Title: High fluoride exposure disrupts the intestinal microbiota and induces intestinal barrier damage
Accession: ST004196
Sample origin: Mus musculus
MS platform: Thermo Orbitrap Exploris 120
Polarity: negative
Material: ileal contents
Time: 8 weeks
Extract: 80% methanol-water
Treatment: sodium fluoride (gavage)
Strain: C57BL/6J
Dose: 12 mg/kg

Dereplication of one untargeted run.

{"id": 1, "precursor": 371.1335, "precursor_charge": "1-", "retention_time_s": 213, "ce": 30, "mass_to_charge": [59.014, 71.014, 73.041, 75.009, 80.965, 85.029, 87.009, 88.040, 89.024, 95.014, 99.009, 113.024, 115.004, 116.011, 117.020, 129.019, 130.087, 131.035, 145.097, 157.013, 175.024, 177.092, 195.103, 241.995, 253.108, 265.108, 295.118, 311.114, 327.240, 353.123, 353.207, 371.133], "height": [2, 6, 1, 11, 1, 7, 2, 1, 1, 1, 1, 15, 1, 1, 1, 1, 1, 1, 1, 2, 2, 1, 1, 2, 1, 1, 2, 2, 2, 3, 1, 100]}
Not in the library, but it fragments like P-cresol glucuronide (Cc1ccc(OC2OC(C(=O)O)C(O)C(O)C2O)cc1) offset by +88.0524 = +C4H8O2. Formula C17H24O9, [M-H]-. The link is tentative.
Annotated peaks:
  371.133: C17H23O9- precursor
  353.123: C17H21O8- (H2O lost)
  195.103: C11H15O3-
  175.024: C6H7O6-
  157.013: C6H5O5-
  129.019: C5H5O4-
  117.020: C4H5O4-
  115.004: C4H3O4-
  113.024: C5H5O3-
  99.009: C4H3O3-
  95.014: C5H3O2-
  89.024: C3H5O3-
  87.009: C3H3O3-
  85.029: C4H5O2-
  75.009: C2H3O3-
  71.014: C3H3O2-
  59.014: C2H3O2-

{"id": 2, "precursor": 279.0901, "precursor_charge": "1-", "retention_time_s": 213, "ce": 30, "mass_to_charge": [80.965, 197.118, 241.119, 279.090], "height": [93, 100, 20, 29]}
The ion is C11H19O6S-.
Annotated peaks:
  279.090: C11H19O6S- precursor
  197.118: C11H17O3- (H2O3S lost)
  80.965: HO3S-

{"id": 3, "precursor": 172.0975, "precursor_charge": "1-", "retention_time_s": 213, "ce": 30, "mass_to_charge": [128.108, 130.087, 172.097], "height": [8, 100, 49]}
The ion is C8H14NO3-. May be an in-source fragment.
Annotated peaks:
  172.097: C8H14NO3- precursor
  130.087: C6H12NO2- (C2H2O lost)
  128.108: C7H14NO- (CO2 lost)

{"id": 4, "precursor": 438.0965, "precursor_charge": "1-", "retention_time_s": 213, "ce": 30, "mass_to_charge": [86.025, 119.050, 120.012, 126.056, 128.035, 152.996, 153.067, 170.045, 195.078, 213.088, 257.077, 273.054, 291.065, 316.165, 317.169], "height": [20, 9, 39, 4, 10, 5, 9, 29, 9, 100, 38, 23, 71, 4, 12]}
Level 4: C18H21N3O8S | [M-H]-.
Annotated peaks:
  291.065: C10H15N2O6S-
  273.054: C10H13N2O5S-
  257.077: C10H13N2O6-
  213.088: C9H13N2O4-
  195.078: C9H11N2O3-
  170.045: C7H8NO4-
  153.067: C7H9N2O2-
  128.035: C5H6NO3-
  126.056: C6H8NO2-
  120.012: C3H6NO2S-
  119.050: C8H7O-
  86.025: C3H4NO2-

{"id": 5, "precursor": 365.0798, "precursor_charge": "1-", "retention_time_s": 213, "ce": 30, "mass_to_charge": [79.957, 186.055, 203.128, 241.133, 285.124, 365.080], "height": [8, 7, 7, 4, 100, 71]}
Likely formula C16H18N2O6S ([M-H]-, ion C16H17N2O6S-).
Annotated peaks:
  365.080: C16H17N2O6S- precursor
  285.124: C16H17N2O3- (SO3 lost)
  186.055: C11H8NO2-

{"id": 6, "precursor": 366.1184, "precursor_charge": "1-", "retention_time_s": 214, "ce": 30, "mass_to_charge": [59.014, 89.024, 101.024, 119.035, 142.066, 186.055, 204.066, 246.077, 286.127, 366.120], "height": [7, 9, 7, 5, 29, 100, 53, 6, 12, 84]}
Likely formula C17H21NO8 ([M-H]-, ion C17H20NO8-).
Annotated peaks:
  366.120: C17H20NO8- precursor
  246.077: C13H12NO4-
  204.066: C11H10NO3-
  186.055: C11H8NO2-
  142.066: C10H8N-
  119.035: C4H7O4-
  101.024: C4H5O3-
  89.024: C3H5O3-
  59.014: C2H3O2-
Chance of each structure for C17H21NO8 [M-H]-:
  O=C(O)C(Cc1c[nH]c2ccccc12)OC1OC(CO)C(O)C(O)C1O (in silico), p=0.22
  O=C(OC1OC(CO)C(O)C(O)C1O)C(O)Cc1cc2ccccc2[nH]1, p=0.05
  other, p=0.73

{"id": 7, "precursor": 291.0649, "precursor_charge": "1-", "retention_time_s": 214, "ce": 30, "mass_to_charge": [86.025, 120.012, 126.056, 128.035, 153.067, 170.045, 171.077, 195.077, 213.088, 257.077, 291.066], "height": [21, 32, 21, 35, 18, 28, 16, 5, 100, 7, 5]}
The ion is C10H15N2O6S-.
Annotated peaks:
  291.066: C10H15N2O6S- precursor
  257.077: C10H13N2O6- (H2S lost)
  213.088: C9H13N2O4- (CH2O2S lost)
  195.077: C9H11N2O3- (CH4O3S lost)
  171.077: C7H11N2O3-
  170.045: C7H8NO4-
  153.067: C7H9N2O2-
  128.035: C5H6NO3-
  126.056: C6H8NO2-
  120.012: C3H6NO2S-
  86.025: C3H4NO2-

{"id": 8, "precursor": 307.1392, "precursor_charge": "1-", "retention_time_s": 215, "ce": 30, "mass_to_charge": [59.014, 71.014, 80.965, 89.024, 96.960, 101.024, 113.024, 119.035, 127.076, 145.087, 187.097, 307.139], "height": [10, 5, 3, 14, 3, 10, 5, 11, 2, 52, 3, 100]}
The ion is C13H23O8-.
Annotated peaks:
  307.139: C13H23O8- precursor
  187.097: C9H15O4-
  145.087: C7H13O3-
  127.076: C7H11O2-
  119.035: C4H7O4-
  113.024: C5H5O3-
  101.024: C4H5O3-
  89.024: C3H5O3-
  71.014: C3H3O2-
  59.014: C2H3O2-

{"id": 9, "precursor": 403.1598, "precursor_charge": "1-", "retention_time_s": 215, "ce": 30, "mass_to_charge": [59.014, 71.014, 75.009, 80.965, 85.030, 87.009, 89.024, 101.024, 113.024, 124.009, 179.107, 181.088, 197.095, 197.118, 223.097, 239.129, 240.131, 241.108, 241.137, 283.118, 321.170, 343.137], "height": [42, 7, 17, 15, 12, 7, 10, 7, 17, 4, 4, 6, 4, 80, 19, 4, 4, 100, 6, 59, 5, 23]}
The ion is C18H27O10-.
Annotated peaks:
  283.118: C14H19O6-
  241.108: C12H17O5-
  239.129: C13H19O4-
  223.097: C12H15O4-
  197.118: C11H17O3-
  179.107: C11H15O2-
  113.024: C5H5O3-
  101.024: C4H5O3-
  89.024: C3H5O3-
  87.009: C3H3O3-
  85.030: C4H5O2-
  75.009: C2H3O3-
  71.014: C3H3O2-
  59.014: C2H3O2-

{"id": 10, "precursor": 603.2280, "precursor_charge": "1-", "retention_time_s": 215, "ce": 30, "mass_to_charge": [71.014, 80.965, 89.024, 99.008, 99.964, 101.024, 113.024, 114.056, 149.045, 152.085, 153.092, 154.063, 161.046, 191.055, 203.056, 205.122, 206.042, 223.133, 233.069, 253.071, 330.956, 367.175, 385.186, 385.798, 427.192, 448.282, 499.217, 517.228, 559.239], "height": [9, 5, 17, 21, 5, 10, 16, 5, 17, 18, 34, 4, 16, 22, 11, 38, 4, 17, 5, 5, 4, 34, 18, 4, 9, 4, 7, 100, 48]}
Likely formula C27H40O15 ([M-H]-, ion C27H39O15-).
Annotated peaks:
  559.239: C26H39O13- (CO2 lost)
  517.228: C24H37O12- (C3H2O3 lost)
  499.217: C24H35O11-
  385.186: C19H29O8-
  367.175: C19H27O7-
  253.071: C12H13O6-
  223.133: C13H19O3-
  205.122: C13H17O2-
  203.056: C8H11O6-
  191.055: C7H11O6-
  161.046: C6H9O5-
  153.092: C9H13O2-
  152.085: C9H12O2-•
  149.045: C5H9O5-
  113.024: C5H5O3-
  101.024: C4H5O3-
  99.008: C4H3O3-
  89.024: C3H5O3-
  71.014: C3H3O2-
Chance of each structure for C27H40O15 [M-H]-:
  CC1=CC(=O)CC(C)(C)C1(O)C=CC(C)OC1OC(COC(=O)CC(=O)O)C(O)C(O)C1OC1OCC(O)(CO)C1O (in silico), p=0.11
  other, p=0.89

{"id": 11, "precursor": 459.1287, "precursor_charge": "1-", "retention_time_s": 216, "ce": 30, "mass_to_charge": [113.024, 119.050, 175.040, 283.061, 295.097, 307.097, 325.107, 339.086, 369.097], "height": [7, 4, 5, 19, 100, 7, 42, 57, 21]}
Likely formula C23H24O10 ([M-H]-, ion C23H23O10-).
Annotated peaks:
  369.097: C20H17O7- (C3H6O3 lost)
  339.086: C19H15O6-
  325.107: C19H17O5-
  307.097: C19H15O4-
  295.097: C18H15O4-
  283.061: C16H11O5-
  175.040: C10H7O3-
  119.050: C8H7O-
  113.024: C5H5O3-

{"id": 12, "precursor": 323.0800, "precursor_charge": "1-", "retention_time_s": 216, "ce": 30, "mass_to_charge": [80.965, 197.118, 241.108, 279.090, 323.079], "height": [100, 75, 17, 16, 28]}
Likely formula C12H20O8S ([M-H]-, ion C12H19O8S-).
Annotated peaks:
  323.079: C12H19O8S- precursor
  279.090: C11H19O6S- (CO2 lost)
  241.108: C12H17O5- (H2O3S lost)
  197.118: C11H17O3-
  80.965: HO3S-

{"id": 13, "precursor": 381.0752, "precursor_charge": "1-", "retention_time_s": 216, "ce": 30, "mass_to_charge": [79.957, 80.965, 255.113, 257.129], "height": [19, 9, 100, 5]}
Level 4: C16H18N2O7S | [M-H]-.
Annotated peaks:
  257.129: C15H17N2O2-
  255.113: C15H15N2O2-
  80.965: HO3S-

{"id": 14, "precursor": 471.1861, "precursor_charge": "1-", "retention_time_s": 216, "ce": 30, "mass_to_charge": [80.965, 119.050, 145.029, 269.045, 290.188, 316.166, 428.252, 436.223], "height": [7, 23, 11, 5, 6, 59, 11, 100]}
Not annotated.

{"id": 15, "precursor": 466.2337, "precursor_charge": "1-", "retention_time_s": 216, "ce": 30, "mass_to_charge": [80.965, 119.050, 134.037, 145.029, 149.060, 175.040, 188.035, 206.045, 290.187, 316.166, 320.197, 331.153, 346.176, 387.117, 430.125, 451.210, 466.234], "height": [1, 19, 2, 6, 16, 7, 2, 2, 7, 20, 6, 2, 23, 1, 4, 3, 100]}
The ion is C26H32N3O5-.
Annotated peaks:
  466.234: C26H32N3O5- precursor
  451.210: C25H29N3O5-•
  346.176: C18H24N3O4-
  320.197: C17H26N3O3-
  316.166: C17H22N3O3-
  290.187: C16H24N3O2-
  206.045: C10H8NO4-
  188.035: C10H6NO3-
  175.040: C10H7O3-
  149.060: C9H9O2-
  145.029: C9H5O2-
  119.050: C8H7O-

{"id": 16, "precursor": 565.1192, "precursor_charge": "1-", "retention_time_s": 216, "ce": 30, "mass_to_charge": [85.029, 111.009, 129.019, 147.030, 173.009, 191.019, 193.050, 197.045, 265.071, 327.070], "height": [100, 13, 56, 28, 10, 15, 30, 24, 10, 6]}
Likely formula C25H26O15 ([M-H]-, ion C25H25O15-). Likely class: Organooxygen compounds.
Annotated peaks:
  265.071: C13H13O6-
  197.045: C9H9O5-
  193.050: C10H9O4-
  191.019: C6H7O7-
  173.009: C6H5O6-
  147.030: C5H7O5-
  129.019: C5H5O4-
  111.009: C5H3O3-
  85.029: C4H5O2-
Chance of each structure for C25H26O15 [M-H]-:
  COc1cc(C=CC(=O)OC(C(=O)O)C(O)C(O)C(OC(=O)c2cc(OC)c(O)c(OC)c2)C(=O)O)ccc1O (in silico), p=0.09
  COc1cc(C=CC(=O)OC(C(O)C(=O)O)C(O)C(OC(=O)c2cc(OC)c(O)c(OC)c2)C(=O)O)ccc1O (in silico), p=0.04
  COc1cc(C=CC(=O)OC(C(OC(=O)c2cc(OC)c(O)c(OC)c2)C(=O)O)C(O)C(O)C(=O)O)ccc1O (in silico), p=0.03
  other, p=0.84

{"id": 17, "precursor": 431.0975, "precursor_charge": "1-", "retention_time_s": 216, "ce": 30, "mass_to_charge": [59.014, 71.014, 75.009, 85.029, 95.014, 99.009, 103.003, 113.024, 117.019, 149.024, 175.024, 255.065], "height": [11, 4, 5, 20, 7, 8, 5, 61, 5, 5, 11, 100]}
Likely formula C21H20O10 ([M-H]-, ion C21H19O10-).
Annotated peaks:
  255.065: C15H11O4-
  175.024: C6H7O6-
  149.024: C8H5O3-
  117.019: C4H5O4-
  113.024: C5H5O3-
  103.003: C3H3O4-
  99.009: C4H3O3-
  95.014: C5H3O2-
  85.029: C4H5O2-
  75.009: C2H3O3-
  71.014: C3H3O2-
  59.014: C2H3O2-

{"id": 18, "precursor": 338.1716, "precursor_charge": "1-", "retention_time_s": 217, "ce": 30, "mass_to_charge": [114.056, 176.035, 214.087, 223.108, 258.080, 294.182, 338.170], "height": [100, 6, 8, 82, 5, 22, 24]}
The ion is C16H24N3O5-.
Annotated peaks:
  338.170: C16H24N3O5- precursor
  294.182: C15H24N3O3- (CO2 lost)
  223.108: C11H15N2O3-
  214.087: C13H12NO2-
  176.035: C9H6NO3-
  114.056: C5H8NO2-
